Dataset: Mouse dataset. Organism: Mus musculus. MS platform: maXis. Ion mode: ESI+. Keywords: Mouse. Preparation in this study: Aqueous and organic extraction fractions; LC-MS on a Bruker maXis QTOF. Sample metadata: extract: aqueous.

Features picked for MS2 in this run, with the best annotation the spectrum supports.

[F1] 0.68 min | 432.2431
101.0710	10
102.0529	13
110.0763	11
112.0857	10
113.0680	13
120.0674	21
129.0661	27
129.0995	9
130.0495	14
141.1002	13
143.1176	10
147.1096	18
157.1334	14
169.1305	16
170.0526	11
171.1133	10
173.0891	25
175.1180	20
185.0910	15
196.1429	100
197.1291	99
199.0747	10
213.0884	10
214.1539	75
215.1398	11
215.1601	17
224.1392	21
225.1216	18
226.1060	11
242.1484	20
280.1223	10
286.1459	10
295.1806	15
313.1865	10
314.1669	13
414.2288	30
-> C18H34N5O7+; most likely C18H33N5O7 as [M+H]+. No structure assigned.
Fragment ions: 101.0710 C4H9N2O+; 112.0857 C5H10N3+; 120.0674 C7H8N2+•; 129.0661 C5H9N2O2+; 130.0495 C5H8NO3+; 143.1176 C7H15N2O+; 157.1334 C8H17N2O+; 171.1133 C8H15N2O2+; 175.1180 C6H15N4O2+; 185.0910 C8H13N2O3+; 196.1429 C10H18N3O+; 197.1291 C10H17N2O2+; 199.0747 C13H11O2+; 214.1539 C10H20N3O2+; 215.1398 C10H19N2O3+; 224.1392 C11H18N3O2+; 226.1060 C11H16NO4+; 242.1484 C11H20N3O3+; 295.1806 C17H21N5+•; 313.1865 C14H25N4O4+; 314.1669 C9H24N5O7+
Possible structures for C18H33N5O7 [M+H]+ (probability): 0.12 CC(C)CC(NC(=O)C(N)CCC(N)=O)C(=O)NC(C)C(=O)NC(C(=O)O)C(C)O (in silico); 0.06 CCC(C)C(NC(=O)C(N)CCC(N)=O)C(=O)NC(C)C(=O)NC(C(=O)O)C(C)O (in silico); 0.82 none of these

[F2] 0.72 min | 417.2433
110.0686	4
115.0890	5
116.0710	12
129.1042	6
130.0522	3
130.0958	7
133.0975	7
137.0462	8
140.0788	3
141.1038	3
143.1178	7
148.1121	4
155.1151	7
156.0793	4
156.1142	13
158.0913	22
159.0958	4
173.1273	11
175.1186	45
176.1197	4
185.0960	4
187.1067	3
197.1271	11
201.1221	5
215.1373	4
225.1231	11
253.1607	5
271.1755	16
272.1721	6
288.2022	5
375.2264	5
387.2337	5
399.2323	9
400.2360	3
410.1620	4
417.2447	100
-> C17H33N6O6+; most likely C17H32N6O6 as [M+H]+. No structure assigned.
Fragment ions: 116.0710 C5H10NO2+; 133.0975 C5H13N2O2+; 137.0462 C5H5N4O+; 143.1178 C7H15N2O+; 148.1121 C10H14N+; 156.0793 C11H10N+; 158.0913 C6H12N3O2+; 173.1273 C8H17N2O2+; 175.1186 C6H15N4O2+; 185.0960 C13H13O+; 187.1067 C8H15N2O3+; 201.1221 C9H17N2O3+; 225.1231 C11H17N2O3+; 253.1607 C7H21N6O4+; 271.1755 C12H23N4O3+; 272.1721 C11H22N5O3+; 288.2022 C12H26N5O3+; 387.2337 C16H31N6O5+ (CH2O lost); 399.2323 C17H31N6O5+ (H2O lost); 417.2447 C17H33N6O6+ (precursor)

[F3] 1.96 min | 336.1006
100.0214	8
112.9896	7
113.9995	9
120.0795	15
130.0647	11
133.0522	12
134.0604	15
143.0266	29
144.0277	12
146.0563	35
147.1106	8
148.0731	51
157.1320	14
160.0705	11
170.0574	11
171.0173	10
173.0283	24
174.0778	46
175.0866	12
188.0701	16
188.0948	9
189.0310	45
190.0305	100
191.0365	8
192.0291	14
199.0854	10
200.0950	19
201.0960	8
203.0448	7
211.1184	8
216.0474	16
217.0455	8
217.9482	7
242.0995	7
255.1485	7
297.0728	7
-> C15H18N3O4S+; most likely C15H17N3O4S as [M+H]+. No structure assigned. Class: Carboxylic acids and derivatives.
Fragment ions: 100.0214 C4H6NS+; 112.9896 CH5O4S+; 113.9995 C4H4NOS+; 120.0795 C8H10N+; 130.0647 C9H8N+; 133.0522 C8H7NO+•; 134.0604 C8H8NO+; 143.0266 C5H7N2OS+; 146.0563 C4H8N3O3+; 160.0705 C5H10N3O3+; 170.0574 C8H10O4+•; 173.0283 C10H7NS+•; 174.0778 C10H10N2O+•; 175.0866 C10H11N2O+; 188.0701 C11H10NO2+; 190.0305 C10H8NOS+; 192.0291 C9H6NO4+; 199.0854 C12H11N2O+; 200.0950 C12H12N2O+•; 203.0448 C10H7N2O3+; 216.0474 C12H10NOS+
Possible structures for C15H17N3O4S [M+H]+ (probability): 0.23 O=C(O)CNC(=O)C1CSC(Cc2c[nH]c3ccc(O)cc23)N1 (in silico); 0.77 none of these

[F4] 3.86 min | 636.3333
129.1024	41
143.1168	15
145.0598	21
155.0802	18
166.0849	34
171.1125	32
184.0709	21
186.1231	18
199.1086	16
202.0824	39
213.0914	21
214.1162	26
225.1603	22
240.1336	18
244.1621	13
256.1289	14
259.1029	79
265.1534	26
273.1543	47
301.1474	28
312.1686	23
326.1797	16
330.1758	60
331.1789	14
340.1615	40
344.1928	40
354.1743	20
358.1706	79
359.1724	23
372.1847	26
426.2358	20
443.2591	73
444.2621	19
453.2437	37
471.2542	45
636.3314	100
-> C29H46N7O9+; most likely C29H45N7O9 as [M+H]+. No structure assigned. Class: Polypeptides.
Fragment ions: 143.1168 C7H15N2O+; 145.0598 C5H9N2O3+; 171.1125 C8H15N2O2+; 184.0709 C7H10N3O3+; 186.1231 C8H16N3O2+; 199.1086 C9H15N2O3+; 213.0914 C14H13O2+; 214.1162 C7H14N6O2+•; 225.1603 C12H21N2O2+; 240.1336 C11H18N3O3+; 265.1534 C14H21N2O3+; 273.1543 C11H21N4O4+; 358.1706 C14H24N5O6+; 443.2591 C19H35N6O6+; 453.2437 C20H33N6O6+; 471.2542 C20H35N6O7+; 636.3314 C29H46N7O9+ (precursor)

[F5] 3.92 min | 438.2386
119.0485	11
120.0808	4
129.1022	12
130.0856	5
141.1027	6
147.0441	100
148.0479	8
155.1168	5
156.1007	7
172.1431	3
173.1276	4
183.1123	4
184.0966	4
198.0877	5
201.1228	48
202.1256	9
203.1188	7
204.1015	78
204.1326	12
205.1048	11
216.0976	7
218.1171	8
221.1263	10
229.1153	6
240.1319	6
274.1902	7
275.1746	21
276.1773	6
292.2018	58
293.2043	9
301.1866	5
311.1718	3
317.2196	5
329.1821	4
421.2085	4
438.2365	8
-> Formula C25H31N3O4, ion [M+H]+. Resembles Dicoumaroyl Spermidine (O=C(C=Cc1ccc(O)cc1)NCCCCNCCCNC(=O)C=Cc1ccc(O)cc1) but not peak for peak; possibly an isomer.
Fragment ions: 119.0485 C8H7O+; 147.0441 C9H7O2+; 172.1431 C8H18N3O+; 203.1188 C12H15N2O+; 204.1015 C12H14NO2+; 274.1902 C16H24N3O+; 275.1746 C16H23N2O2+; 292.2018 C16H26N3O2+; 421.2085 C25H29N2O4+ (NH3 lost); 438.2365 C25H32N3O4+ (precursor)

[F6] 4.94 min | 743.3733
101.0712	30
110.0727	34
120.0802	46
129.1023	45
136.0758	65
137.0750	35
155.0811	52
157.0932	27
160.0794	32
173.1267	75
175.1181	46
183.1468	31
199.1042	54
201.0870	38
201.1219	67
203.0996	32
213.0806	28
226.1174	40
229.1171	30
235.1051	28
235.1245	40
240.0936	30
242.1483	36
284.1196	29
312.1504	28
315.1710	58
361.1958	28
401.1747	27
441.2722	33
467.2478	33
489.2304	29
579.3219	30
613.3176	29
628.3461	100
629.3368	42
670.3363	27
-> C39H46F3N10O2+ fits the precursor and fragments; [M+H]+ of C39H45F3N10O2. Structure not assigned.
Fragment ions: 101.0712 C4H9N2O+; 120.0802 C8H10N+; 137.0750 C9H10F+; 155.0811 C7H11N2O2+; 175.1181 C6H15N4O2+; 229.1171 C8H16F3N2O2+

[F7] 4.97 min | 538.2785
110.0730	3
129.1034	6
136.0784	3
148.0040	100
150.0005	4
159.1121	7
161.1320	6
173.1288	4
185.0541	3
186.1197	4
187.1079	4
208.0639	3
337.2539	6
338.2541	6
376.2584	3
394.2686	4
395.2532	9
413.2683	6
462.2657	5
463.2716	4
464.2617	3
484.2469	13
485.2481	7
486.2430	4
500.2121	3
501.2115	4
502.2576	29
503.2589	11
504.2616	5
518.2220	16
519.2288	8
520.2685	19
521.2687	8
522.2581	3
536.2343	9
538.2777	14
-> Composition C26H45NNaO7S+; not identified further. Class: Steroids and steroid derivatives.
Fragment ions: 148.0040 C2H7NNaO3S+; 161.1320 C12H17+; 338.2541 C16H36NO6+; 520.2685 C26H43NNaO6S+ (H2O lost); 538.2777 C26H45NNaO7S+ (precursor)

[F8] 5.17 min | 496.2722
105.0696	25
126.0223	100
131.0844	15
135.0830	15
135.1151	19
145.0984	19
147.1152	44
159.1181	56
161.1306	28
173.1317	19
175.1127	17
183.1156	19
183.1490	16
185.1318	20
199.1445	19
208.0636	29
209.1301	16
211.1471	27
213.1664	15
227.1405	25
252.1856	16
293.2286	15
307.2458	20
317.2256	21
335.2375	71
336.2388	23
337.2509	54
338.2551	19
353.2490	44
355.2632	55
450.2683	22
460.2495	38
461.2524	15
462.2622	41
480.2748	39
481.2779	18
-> Composition C26H42NO6S+; not identified further. Class: Steroids and steroid derivatives.
Fragment ions: 105.0696 C8H9+; 126.0223 C2H8NO3S+; 131.0844 C10H11+; 135.0830 C6H15OS+; 173.1317 C13H17+; 175.1127 C12H15O+; 183.1156 C14H15+; 185.1318 C14H17+; 208.0636 C7H14NO4S+; 211.1471 C16H19+; 213.1664 C13H25S+; 252.1856 C19H24+•; 293.2286 C19H33S+; 317.2256 C24H29+; 337.2509 C24H33O+; 355.2632 C24H35O2+; 450.2683 C25H40NO4S+ (CH2O2 lost); 460.2495 C26H38NO4S+ (2 H2O lost)

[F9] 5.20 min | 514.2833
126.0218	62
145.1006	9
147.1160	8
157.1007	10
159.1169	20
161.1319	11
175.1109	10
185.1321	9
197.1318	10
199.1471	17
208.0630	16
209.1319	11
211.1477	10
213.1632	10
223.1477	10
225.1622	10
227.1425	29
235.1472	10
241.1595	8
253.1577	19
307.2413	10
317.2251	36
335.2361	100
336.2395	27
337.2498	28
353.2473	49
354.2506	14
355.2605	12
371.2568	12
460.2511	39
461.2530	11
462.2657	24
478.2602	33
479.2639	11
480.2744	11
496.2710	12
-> Composition C26H44NO7S+; not identified further.
Fragment ions: 126.0218 C2H8NO3S+; 145.1006 C11H13+; 147.1160 C11H15+; 157.1007 C12H13+; 159.1169 C12H15+; 161.1319 C12H17+; 175.1109 C12H15O+; 185.1321 C14H17+; 197.1318 C15H17+; 199.1471 C15H19+; 208.0630 C7H14NO4S+; 209.1319 C16H17+; 211.1477 C16H19+; 213.1632 C16H21+; 223.1477 C17H19+; 225.1622 C17H21+; 227.1425 C16H19O+; 235.1472 C18H19+; 241.1595 C17H21O+; 253.1577 C18H21O+; 307.2413 C23H31+; 317.2251 C24H29+; 335.2361 C24H31O+; 337.2498 C24H33O+; 353.2473 C24H33O2+; 355.2605 C24H35O2+; 371.2568 C24H35O3+; 460.2511 C26H38NO4S+ (3 H2O lost); 478.2602 C26H40NO5S+ (2 H2O lost); 496.2710 C26H42NO6S+ (H2O lost)

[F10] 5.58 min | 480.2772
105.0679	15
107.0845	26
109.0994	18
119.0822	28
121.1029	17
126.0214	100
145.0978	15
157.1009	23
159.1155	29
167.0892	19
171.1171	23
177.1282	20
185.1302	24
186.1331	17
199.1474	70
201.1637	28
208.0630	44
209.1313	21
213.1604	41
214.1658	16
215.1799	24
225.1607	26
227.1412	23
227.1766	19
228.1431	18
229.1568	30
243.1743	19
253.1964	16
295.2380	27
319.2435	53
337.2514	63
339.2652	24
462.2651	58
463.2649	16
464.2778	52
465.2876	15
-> Composition C26H42NO5S+; not identified further. Class: Steroids and steroid derivatives.
Fragment ions: 107.0845 C8H11+; 126.0214 C2H8NO3S+; 157.1009 C12H13+; 159.1155 C12H15+; 167.0892 C10H15S+; 171.1171 C13H15+; 177.1282 C12H17O+; 199.1474 C15H19+; 201.1637 C15H21+; 208.0630 C7H14NO4S+; 209.1313 C16H17+; 215.1799 C16H23+; 227.1412 C16H19O+; 229.1568 C16H21O+; 243.1743 C17H23O+; 337.2514 C24H33O+; 339.2652 C24H35O+; 462.2651 C26H40NO4S+ (H2O lost)

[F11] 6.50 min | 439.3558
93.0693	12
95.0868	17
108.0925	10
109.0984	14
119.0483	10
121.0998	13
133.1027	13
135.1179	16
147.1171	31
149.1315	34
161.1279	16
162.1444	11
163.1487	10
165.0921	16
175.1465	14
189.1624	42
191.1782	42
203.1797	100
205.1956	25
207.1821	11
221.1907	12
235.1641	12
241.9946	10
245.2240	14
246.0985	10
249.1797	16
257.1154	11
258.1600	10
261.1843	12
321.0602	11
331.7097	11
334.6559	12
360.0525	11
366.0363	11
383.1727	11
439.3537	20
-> Composition C30H47O2+; not identified further. Class: Prenol lipids.
Fragment ions: 93.0693 C7H9+; 119.0483 C8H7O+; 121.0998 C9H13+; 135.1179 C10H15+; 147.1171 C11H15+; 149.1315 C11H17+; 163.1487 C12H19+; 175.1465 C13H19+; 189.1624 C14H21+; 191.1782 C14H23+; 203.1797 C15H23+; 205.1956 C15H25+; 221.1907 C15H25O+; 258.1600 C17H22O2+•; 261.1843 C17H25O2+; 439.3537 C30H47O2+ (precursor)

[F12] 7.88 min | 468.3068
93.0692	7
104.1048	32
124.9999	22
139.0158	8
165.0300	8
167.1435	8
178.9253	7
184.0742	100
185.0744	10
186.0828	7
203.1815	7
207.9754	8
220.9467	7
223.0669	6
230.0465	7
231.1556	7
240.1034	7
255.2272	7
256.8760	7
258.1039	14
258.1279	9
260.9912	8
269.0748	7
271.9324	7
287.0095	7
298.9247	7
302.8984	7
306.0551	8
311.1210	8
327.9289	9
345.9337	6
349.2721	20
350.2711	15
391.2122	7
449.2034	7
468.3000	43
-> Composition C22H47NO7P+; not identified further. Class: Glycerophospholipids.
Fragment ions: 93.0692 C7H9+; 124.9999 C2H6O4P+; 139.0158 C3H8O4P+; 165.0300 C5H10O4P+; 167.1435 C11H19O+; 350.2711 C21H36NO3+

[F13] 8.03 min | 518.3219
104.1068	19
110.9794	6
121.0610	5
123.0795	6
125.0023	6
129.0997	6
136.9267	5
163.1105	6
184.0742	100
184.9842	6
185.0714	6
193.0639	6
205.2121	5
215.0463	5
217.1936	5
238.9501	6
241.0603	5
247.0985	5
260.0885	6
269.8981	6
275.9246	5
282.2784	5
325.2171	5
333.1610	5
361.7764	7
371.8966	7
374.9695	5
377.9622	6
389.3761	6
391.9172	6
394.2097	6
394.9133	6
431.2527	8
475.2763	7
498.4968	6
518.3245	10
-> Level 3: LPC 18:3 | C26H48NO7P | [M+H]+. The chain is known only by its carbons and double bonds.
Fragment ions: 104.1068 C5H14NO+; 123.0795 C8H11O+; 163.1105 C11H15O+; 184.9842 C3H6O7P+; 193.0639 C14H9O+; 215.0463 C9H12O4P+; 217.1936 C16H25+; 241.0603 C11H14O4P+; 260.0885 C7H19NO7P+; 282.2784 C18H36NO+; 431.2527 C22H40O6P+ (C4H9NO lost); 518.3245 C26H49NO7P+ (precursor)

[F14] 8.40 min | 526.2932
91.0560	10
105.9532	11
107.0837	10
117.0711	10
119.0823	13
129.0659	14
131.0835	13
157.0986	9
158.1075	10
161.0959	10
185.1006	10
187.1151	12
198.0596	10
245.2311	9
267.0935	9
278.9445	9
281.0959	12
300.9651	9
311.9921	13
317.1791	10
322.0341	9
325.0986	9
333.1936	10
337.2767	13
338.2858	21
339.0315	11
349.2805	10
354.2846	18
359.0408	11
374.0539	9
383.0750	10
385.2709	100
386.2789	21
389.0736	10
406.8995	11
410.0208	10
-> Level 3: LPE 22:6 | C27H44NO7P | [M+H]+.
Fragment ions: 161.0959 C11H13O+; 281.0959 C21H13O+; 337.2767 C24H35N+•; 338.2858 C24H36N+; 386.2789 C21H41NO3P+

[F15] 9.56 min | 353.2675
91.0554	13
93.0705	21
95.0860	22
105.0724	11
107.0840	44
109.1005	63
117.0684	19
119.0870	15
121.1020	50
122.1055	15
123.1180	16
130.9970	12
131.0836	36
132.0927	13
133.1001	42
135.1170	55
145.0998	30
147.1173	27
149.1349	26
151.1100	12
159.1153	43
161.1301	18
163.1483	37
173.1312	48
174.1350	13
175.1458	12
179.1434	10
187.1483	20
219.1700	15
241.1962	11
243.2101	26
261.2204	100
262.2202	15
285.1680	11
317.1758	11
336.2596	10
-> C21H37O4+; most likely C21H36O4 as [M+H]+. No structure assigned.
Fragment ions: 93.0705 C7H9+; 95.0860 C7H11+; 109.1005 C8H13+; 121.1020 C9H13+; 132.0927 C10H12+•; 133.1001 C10H13+; 135.1170 C10H15+; 145.0998 C11H13+; 147.1173 C11H15+; 163.1483 C12H19+; 173.1312 C13H17+; 179.1434 C12H19O+; 187.1483 C14H19+; 241.1962 C18H25+; 243.2101 C18H27+; 261.2204 C18H29O+ (C3H8O3 lost)

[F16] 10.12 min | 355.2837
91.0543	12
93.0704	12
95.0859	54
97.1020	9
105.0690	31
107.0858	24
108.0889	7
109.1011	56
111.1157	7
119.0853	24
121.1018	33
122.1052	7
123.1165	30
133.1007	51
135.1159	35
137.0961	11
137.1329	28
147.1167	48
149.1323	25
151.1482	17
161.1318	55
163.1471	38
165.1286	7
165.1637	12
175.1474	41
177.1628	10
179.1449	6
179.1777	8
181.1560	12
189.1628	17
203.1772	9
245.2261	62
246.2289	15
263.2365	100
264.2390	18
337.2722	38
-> C21H39O4+; most likely C21H38O4 as [M+H]+. No structure assigned.
Fragment ions: 91.0543 C7H7+; 93.0704 C7H9+; 95.0859 C7H11+; 97.1020 C7H13+; 105.0690 C8H9+; 107.0858 C8H11+; 109.1011 C8H13+; 111.1157 C8H15+; 119.0853 C9H11+; 121.1018 C9H13+; 123.1165 C9H15+; 133.1007 C10H13+; 135.1159 C10H15+; 137.0961 C9H13O+; 137.1329 C10H17+; 147.1167 C11H15+; 149.1323 C11H17+; 151.1482 C11H19+; 161.1318 C12H17+; 163.1471 C12H19+; 165.1637 C12H21+; 175.1474 C13H19+; 177.1628 C13H21+; 189.1628 C14H21+; 245.2261 C18H29+; 263.2365 C18H31O+ (C3H8O3 lost); 337.2722 C21H37O3+ (H2O lost)

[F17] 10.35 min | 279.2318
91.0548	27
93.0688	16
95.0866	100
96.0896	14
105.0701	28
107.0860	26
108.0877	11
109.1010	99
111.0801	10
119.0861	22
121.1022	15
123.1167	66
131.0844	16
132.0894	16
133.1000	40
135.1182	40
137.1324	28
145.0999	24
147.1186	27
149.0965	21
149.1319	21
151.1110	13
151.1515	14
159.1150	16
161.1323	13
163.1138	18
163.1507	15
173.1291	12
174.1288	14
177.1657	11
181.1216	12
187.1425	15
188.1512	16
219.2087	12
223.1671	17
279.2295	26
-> Composition C18H31O2+; not identified further.
Fragment ions: 91.0548 C7H7+; 93.0688 C7H9+; 95.0866 C7H11+; 105.0701 C8H9+; 107.0860 C8H11+; 109.1010 C8H13+; 111.0801 C7H11O+; 119.0861 C9H11+; 121.1022 C9H13+; 123.1167 C9H15+; 131.0844 C10H11+; 133.1000 C10H13+; 137.1324 C10H17+; 145.0999 C11H13+; 149.0965 C10H13O+; 149.1319 C11H17+; 151.1110 C10H15O+; 161.1323 C12H17+; 181.1216 C11H17O2+ (C7H14 lost); 219.2087 C16H27+ (C2H4O2 lost); 279.2295 C18H31O2+ (precursor)

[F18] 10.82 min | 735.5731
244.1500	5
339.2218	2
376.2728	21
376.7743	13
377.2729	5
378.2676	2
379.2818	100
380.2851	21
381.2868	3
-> Composition C42H80NaO8+; not identified further. Class: Glycerolipids.
